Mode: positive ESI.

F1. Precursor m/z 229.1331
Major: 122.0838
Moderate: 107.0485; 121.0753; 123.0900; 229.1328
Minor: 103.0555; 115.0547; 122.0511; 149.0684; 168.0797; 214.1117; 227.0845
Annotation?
Ion C14H17N2O+, likely [M+H]+ of C14H16N2O; structure open. It comes off at 270 s.
Peaks: 229.1328 C14H17N2O+ precursor; 122.0838 C7H10N2+•; 121.0753 C7H9N2+ (loss of C7H8O); 115.0547 C9H7+ (loss of C5H10N2O); 107.0485 C7H7O+ (loss of C7H10N2)

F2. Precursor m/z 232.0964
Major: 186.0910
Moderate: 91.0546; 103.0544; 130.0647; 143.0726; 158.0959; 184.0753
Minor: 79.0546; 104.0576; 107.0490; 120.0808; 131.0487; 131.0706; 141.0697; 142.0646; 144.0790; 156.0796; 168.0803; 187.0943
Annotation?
Ion C13H14NO3+, likely [M+H]+ of C13H13NO3; structure open. Likely class: Carboxylic acids and derivatives. It comes off at 218 s.
Peaks: 186.0910 C12H12NO+ (loss of CH2O2); 184.0753 C12H10NO+ (loss of CH4O2); 168.0803 C12H10N+ (loss of CH2O2 + H2O); 158.0959 C11H12N+ (loss of C2H2O3); 143.0726 C10H9N+•; 142.0646 C10H8N+ (loss of C3H6O3); 141.0697 C11H9+ (loss of C2H5NO3); 131.0487 C9H7O+ (loss of C4H7NO2); 130.0647 C9H8N+ (loss of C4H6O3); 120.0808 C8H10N+ (loss of C5H4O3); 107.0490 C7H7O+ (loss of C6H7NO2); 103.0544 C8H7+ (loss of C5H7NO3); 91.0546 C7H7+ (loss of C6H7NO3); 79.0546 C6H7+ (loss of C7H7NO3)
Chance of each structure for C13H13NO3 [M+H]+: 2-(furan-2-ylamino)-3-phenylpropanoic acid, O=C(O)C(Cc1ccccc1)Nc1ccco1 0.14; O=C(O)C(Cc1ccccc1)N1CC=CC1=O (in silico) 0.14; 2-(but-3-ynoylamino)-3-phenylpropanoic acid, C#CCC(=O)NC(Cc1ccccc1)C(=O)O 0.03; other 0.69

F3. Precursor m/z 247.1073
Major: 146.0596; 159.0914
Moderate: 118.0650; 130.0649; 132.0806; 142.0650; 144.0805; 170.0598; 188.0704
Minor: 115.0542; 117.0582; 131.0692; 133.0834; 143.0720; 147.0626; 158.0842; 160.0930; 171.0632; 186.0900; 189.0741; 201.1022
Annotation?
[M+H]+, C13H14N2O3, CC(O)=NC(Cc1c[nH]c2ccccc12)C(=O)O, N-Acetyltryptophan [level 2]. It comes off at 221 s.
Peaks: 201.1022 C12H13N2O+ (loss of CH2O2); 188.0704 C11H10NO2+ (piece *C(Cc1c[nH]c2ccccc12)C(=O)O); 170.0598 C11H8NO+ (loss of C2H7NO2); 159.0914 C10H11N2+ tryptophan immonium; 146.0596 C9H8NO+ (loss of C4H7NO2); 144.0805 C10H10N+ (loss of C3H5NO3); 142.0650 C10H8N+ (loss of C3H7NO3); 132.0806 C9H10N+ (piece *Cc1c[nH]c2ccccc12); 130.0649 C9H8N+ indolylmethyl (quinolinium); 118.0650 C8H8N+ (piece *c1c[nH]c2ccccc12); 115.0542 C9H7+ (loss of C4H8N2O3)

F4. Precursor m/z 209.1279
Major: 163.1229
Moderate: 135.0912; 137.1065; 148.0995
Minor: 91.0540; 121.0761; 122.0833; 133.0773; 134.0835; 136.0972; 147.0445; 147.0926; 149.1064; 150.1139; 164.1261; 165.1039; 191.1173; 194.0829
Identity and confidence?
Composition C11H17N2O2+; not identified further. It comes off at 228 s.
Peaks: 191.1173 C11H15N2O+ (loss of H2O); 163.1229 C10H15N2+ (loss of CH2O2); 149.1064 C9H13N2+ (loss of C2H4O2); 148.0995 C9H12N2+•; 147.0926 C9H11N2+ (loss of C2H6O2); 137.1065 C8H13N2+ (loss of C3H4O2); 135.0912 C8H11N2+ (loss of C3H6O2); 122.0833 C7H10N2+•; 121.0761 C7H9N2+ (loss of C4H8O2); 91.0540 C7H7+ (loss of C4H10N2O2)

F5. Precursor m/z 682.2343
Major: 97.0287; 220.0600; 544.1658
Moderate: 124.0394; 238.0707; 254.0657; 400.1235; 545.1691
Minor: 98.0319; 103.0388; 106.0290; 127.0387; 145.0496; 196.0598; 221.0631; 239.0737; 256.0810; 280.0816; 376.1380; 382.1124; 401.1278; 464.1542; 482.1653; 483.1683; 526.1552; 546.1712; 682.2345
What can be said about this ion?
Composition C31H40NO16+; not identified further. It comes off at 239 s.
Peaks: 682.2345 C31H40NO16+ precursor; 544.1658 C23H30NO14+ (loss of C8H10O2); 526.1552 C23H28NO13+ (loss of C8H12O3); 482.1653 C22H28NO11+; 400.1235 C17H22NO10+; 382.1124 C17H20NO9+; 280.0816 C13H14NO6+; 256.0810 C11H14NO6+; 254.0657 C11H12NO6+; 238.0707 C11H12NO5+; 220.0600 C11H10NO4+; 145.0496 C6H9O4+; 127.0387 C6H7O3+; 124.0394 C6H6NO2+; 106.0290 C6H4NO+; 97.0287 C5H5O2+

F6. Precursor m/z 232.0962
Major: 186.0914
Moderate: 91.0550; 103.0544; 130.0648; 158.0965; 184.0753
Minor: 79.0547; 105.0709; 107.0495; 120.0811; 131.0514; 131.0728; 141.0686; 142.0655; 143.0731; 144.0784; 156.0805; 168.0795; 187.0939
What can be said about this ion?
Ion C13H14NO3+, likely [M+H]+ of C13H13NO3; structure open. It comes off at 254 s.
Peaks: 186.0914 C12H12NO+ (loss of CH2O2); 184.0753 C12H10NO+ (loss of CH4O2); 158.0965 C11H12N+ (loss of C2H2O3); 156.0805 C11H10N+ (loss of C2H4O3); 143.0731 C10H9N+•; 142.0655 C10H8N+ (loss of C3H6O3); 130.0648 C9H8N+ (loss of C4H6O3); 120.0811 C8H10N+ (loss of C5H4O3); 107.0495 C7H7O+ (loss of C6H7NO2); 103.0544 C8H7+ (loss of C5H7NO3); 91.0550 C7H7+ (loss of C6H7NO3); 79.0547 C6H7+ (loss of C7H7NO3)
Chance of each structure for C13H13NO3 [M+H]+: 2-(furan-2-ylamino)-3-phenylpropanoic acid, O=C(O)C(Cc1ccccc1)Nc1ccco1 0.14; O=C(O)C(Cc1ccccc1)N1CC=CC1=O (in silico) 0.14; 2-(but-3-ynoylamino)-3-phenylpropanoic acid, C#CCC(=O)NC(Cc1ccccc1)C(=O)O 0.03; other 0.69

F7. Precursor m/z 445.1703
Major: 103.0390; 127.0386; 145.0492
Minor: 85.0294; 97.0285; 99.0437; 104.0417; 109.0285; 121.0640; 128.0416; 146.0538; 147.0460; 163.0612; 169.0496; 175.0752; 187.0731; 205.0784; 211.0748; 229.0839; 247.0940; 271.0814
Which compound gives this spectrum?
Ion C20H29O11+, likely [M+H]+ of C20H28O11; structure open. It comes off at 213 s.
Peaks: 271.0814 C12H15O7+ (loss of C8H14O4); 175.0752 C11H11O2+; 169.0496 C8H9O4+; 145.0492 C6H9O4+; 127.0386 C6H7O3+; 121.0640 C8H9O+; 109.0285 C6H5O2+; 103.0390 C4H7O3+; 99.0437 C5H7O2+; 97.0285 C5H5O2+; 85.0294 C4H5O2+
Chance of each structure for C20H28O11 [M+H]+: CC(O)(CC(=O)O)CC(=O)OCC1OC(OCCc2ccc(O)cc2)C(O)C(O)C1O (in silico) 0.21; CC(O)(CC(=O)O)CC(=O)OCC1OC(Oc2ccc(CCO)cc2)C(O)C(O)C1O 0.04; other 0.75

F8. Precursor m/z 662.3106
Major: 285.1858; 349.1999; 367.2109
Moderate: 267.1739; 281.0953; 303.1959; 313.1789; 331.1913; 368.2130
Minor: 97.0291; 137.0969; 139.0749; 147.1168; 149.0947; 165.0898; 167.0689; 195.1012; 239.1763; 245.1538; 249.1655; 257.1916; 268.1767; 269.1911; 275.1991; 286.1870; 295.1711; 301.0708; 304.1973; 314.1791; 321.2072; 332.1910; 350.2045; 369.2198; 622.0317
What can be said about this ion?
Not annotated. It comes off at 233 s.

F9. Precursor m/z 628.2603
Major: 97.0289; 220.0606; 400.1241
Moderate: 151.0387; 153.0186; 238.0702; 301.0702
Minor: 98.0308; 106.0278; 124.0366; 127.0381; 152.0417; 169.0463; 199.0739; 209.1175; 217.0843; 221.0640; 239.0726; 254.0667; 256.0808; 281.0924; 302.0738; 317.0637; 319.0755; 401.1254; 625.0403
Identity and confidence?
No confident match or formula. It comes off at 235 s.

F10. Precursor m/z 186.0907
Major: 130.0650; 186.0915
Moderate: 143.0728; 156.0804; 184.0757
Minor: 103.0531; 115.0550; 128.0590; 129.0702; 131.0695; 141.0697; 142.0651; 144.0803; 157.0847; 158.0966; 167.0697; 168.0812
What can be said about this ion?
Composition C12H12NO+; not identified further. It comes off at 217 s.
Peaks: 186.0915 C12H12NO+ precursor; 168.0812 C12H10N+ (loss of H2O); 158.0966 C11H12N+ (loss of CO); 156.0804 C11H10N+ (loss of CH2O); 144.0803 C10H10N+ (loss of C2H2O); 143.0728 C10H9N+•; 142.0651 C10H8N+ (loss of C2H4O); 141.0697 C11H9+ (loss of CH3NO); 130.0650 C9H8N+ (loss of C3H4O); 129.0702 C10H9+ (loss of C2H3NO); 115.0550 C9H7+ (loss of C3H5NO)

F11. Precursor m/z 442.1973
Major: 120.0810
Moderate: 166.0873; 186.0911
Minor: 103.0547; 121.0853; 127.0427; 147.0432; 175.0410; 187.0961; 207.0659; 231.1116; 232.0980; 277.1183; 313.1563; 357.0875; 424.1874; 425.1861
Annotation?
Ion C23H28N3O6+, likely [M+H]+ of C23H27N3O6; structure open. It comes off at 245 s.
Peaks: 424.1874 C23H26N3O5+ (loss of H2O); 277.1183 C14H17N2O4+ (loss of C9H11NO2); 207.0659 C11H11O4+; 186.0911 C12H12NO+; 166.0873 C9H12NO2+; 120.0810 C8H10N+; 103.0547 C8H7+
Chance of each structure for C23H27N3O6 [M+H]+: NC(CCC(=O)NC(Cc1ccccc1)C(=O)NC(Cc1ccccc1)C(=O)O)C(=O)O (in silico) 0.09; NC(CCC(=O)NC(Cc1ccccc1)C(=O)O)C(=O)NC(Cc1ccccc1)C(=O)O (in silico) 0.08; Glu-Phe-Phe, NC(CCC(=O)O)C(=O)NC(Cc1ccccc1)C(=O)NC(Cc1ccccc1)C(=O)O 0.04; other 0.79

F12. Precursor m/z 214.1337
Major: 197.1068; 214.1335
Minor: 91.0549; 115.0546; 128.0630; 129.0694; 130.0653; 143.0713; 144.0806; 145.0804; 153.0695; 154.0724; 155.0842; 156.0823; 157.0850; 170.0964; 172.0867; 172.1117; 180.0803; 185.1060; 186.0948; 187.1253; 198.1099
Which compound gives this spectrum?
Ion C13H16N3+, likely [M+H]+ of C13H15N3; structure open. It comes off at 246 s.
Peaks: 214.1335 C13H16N3+ precursor; 197.1068 C13H13N2+ (loss of NH3); 172.1117 C12H14N+ (loss of CH2N2); 172.0867 C10H10N3+ (loss of C3H6); 170.0964 C12H12N+ (loss of CH4N2); 153.0695 C12H9+ (loss of CH7N3); 144.0806 C10H10N+ (loss of C3H6N2); 129.0694 C10H9+ (loss of C3H7N3); 115.0546 C9H7+ (loss of C4H9N3); 91.0549 C7H7+ (loss of C6H9N3)

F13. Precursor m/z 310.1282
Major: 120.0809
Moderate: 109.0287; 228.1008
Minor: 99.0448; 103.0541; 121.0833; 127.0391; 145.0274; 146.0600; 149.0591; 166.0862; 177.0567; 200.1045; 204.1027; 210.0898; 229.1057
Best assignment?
Ion C15H20NO6+, likely [M+H]+ of C15H19NO6; structure open. Likely class: Carboxylic acids and derivatives. It comes off at 224 s.
Peaks: 204.1027 C12H14NO2+ (loss of C3H6O4); 166.0862 C9H12NO2+ (loss of C6H8O4); 146.0600 C9H8NO+ (loss of C6H12O5); 127.0391 C6H7O3+ (loss of C9H13NO3); 120.0809 C8H10N+ (loss of C7H10O6); 109.0287 C6H5O2+; 103.0541 C8H7+; 99.0448 C5H7O2+
Chance of each structure for C15H19NO6 [M+H]+: CC(O)(CC(=O)O)CC(=O)NC(Cc1ccccc1)C(=O)O (in silico) 0.20; other 0.80

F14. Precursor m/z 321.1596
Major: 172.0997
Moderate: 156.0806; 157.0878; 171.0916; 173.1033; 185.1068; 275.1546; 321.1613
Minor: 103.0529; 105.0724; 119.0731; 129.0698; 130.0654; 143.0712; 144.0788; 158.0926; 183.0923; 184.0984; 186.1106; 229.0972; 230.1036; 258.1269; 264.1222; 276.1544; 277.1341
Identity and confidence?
Ion C20H21N2O2+, likely [M+H]+ of C20H20N2O2; structure open. It comes off at 269 s.
Peaks: 321.1613 C20H21N2O2+ precursor; 277.1341 C18H17N2O+ (loss of C2H4O); 275.1546 C19H19N2+ (loss of CH2O2); 258.1269 C19H16N+ (loss of CH5NO2); 229.0972 C13H13N2O2+ (loss of C7H8); 185.1068 C12H13N2+ (loss of C8H8O2); 183.0923 C12H11N2+ (loss of C8H10O2); 172.0997 C11H12N2+•; 171.0916 C11H11N2+ (loss of C9H10O2); 157.0878 C11H11N+•; 156.0806 C11H10N+ (loss of C9H11NO2)

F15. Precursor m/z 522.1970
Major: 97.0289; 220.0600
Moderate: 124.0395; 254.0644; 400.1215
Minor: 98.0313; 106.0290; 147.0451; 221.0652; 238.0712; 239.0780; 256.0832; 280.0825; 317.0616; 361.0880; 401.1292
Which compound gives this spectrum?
Ion C25H32NO11+, likely [M+H]+ of C25H31NO11; structure open. It comes off at 256 s.
Peaks: 238.0712 C11H12NO5+; 220.0600 C11H10NO4+; 124.0395 C6H6NO2+; 106.0290 C6H4NO+; 97.0289 C5H5O2+
Chance of each structure for C25H31NO11 [M+H]+: O=C(OCC1(O)COC(OC2C(OCCc3ccccc3)OC(CO)C(O)C2O)C1O)c1cccnc1 (in silico) 0.17; other 0.83

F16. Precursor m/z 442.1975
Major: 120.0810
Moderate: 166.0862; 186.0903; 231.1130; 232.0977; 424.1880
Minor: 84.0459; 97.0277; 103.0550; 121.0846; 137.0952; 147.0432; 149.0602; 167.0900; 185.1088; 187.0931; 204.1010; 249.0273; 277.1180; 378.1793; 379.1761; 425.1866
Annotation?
Ion C23H28N3O6+, likely [M+H]+ of C23H27N3O6; structure open. It comes off at 248 s.
Peaks: 424.1880 C23H26N3O5+ (loss of H2O); 277.1180 C14H17N2O4+ (loss of C9H11NO2); 232.0977 C13H14NO3+; 231.1130 C13H15N2O2+; 166.0862 C9H12NO2+; 149.0602 C9H9O2+; 147.0432 C9H7O2+; 120.0810 C8H10N+; 97.0277 C5H5O2+
Chance of each structure for C23H27N3O6 [M+H]+: NC(CCC(=O)NC(Cc1ccccc1)C(=O)NC(Cc1ccccc1)C(=O)O)C(=O)O (in silico) 0.09; NC(CCC(=O)NC(Cc1ccccc1)C(=O)O)C(=O)NC(Cc1ccccc1)C(=O)O (in silico) 0.08; Glu-Phe-Phe, NC(CCC(=O)O)C(=O)NC(Cc1ccccc1)C(=O)NC(Cc1ccccc1)C(=O)O 0.04; other 0.79

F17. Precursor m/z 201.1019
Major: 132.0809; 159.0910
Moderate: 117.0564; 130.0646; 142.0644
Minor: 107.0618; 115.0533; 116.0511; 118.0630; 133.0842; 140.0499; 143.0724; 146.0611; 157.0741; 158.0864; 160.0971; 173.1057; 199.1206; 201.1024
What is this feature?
Composition C12H13N2O+; not identified further. Likely class: Indoles and derivatives. It comes off at 222 s.
Peaks: 201.1024 C12H13N2O+ precursor; 159.0910 C10H11N2+ (loss of C2H2O); 146.0611 C9H8NO+ (loss of C3H5N); 142.0644 C10H8N+ (loss of C2H5NO); 140.0499 C10H6N+ (loss of C2H7NO); 132.0809 C9H10N+ (loss of C3H3NO); 130.0646 C9H8N+ (loss of C3H5NO); 117.0564 C8H7N+•; 115.0533 C9H7+ (loss of C3H6N2O)
Chance of each structure for C12H12N2O [M+H]+: CC1=NCC(c2c[nH]c3ccccc23)O1 (in silico) 0.07; CC(=O)N1C=c2cccc3c2=C(CN3)C1 0.05; other 0.88

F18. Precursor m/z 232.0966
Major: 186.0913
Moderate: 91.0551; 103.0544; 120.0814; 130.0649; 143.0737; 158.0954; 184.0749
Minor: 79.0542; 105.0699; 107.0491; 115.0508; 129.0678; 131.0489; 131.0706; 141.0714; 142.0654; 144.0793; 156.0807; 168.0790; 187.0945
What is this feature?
Ion C13H14NO3+, likely [M+H]+ of C13H13NO3; structure open. It comes off at 255 s.
Peaks: 186.0913 C12H12NO+ (loss of CH2O2); 184.0749 C12H10NO+ (loss of CH4O2); 156.0807 C11H10N+ (loss of C2H4O3); 143.0737 C10H9N+•; 142.0654 C10H8N+ (loss of C3H6O3); 131.0489 C9H7O+ (loss of C4H7NO2); 130.0649 C9H8N+ (loss of C4H6O3); 120.0814 C8H10N+ (loss of C5H4O3); 107.0491 C7H7O+ (loss of C6H7NO2); 103.0544 C8H7+ (loss of C5H7NO3); 91.0551 C7H7+ (loss of C6H7NO3); 79.0542 C6H7+ (loss of C7H7NO3)
Chance of each structure for C13H13NO3 [M+H]+: 2-(furan-2-ylamino)-3-phenylpropanoic acid, O=C(O)C(Cc1ccccc1)Nc1ccco1 0.14; O=C(O)C(Cc1ccccc1)N1CC=CC1=O (in silico) 0.14; 2-(but-3-ynoylamino)-3-phenylpropanoic acid, C#CCC(=O)NC(Cc1ccccc1)C(=O)O 0.03; other 0.69

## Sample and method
Source given for the study: food metagenome
MS platform: maXis
Material: peanut
Method: dilution 5x
Data set: GFOP - subsets - Qemistree
MassIVE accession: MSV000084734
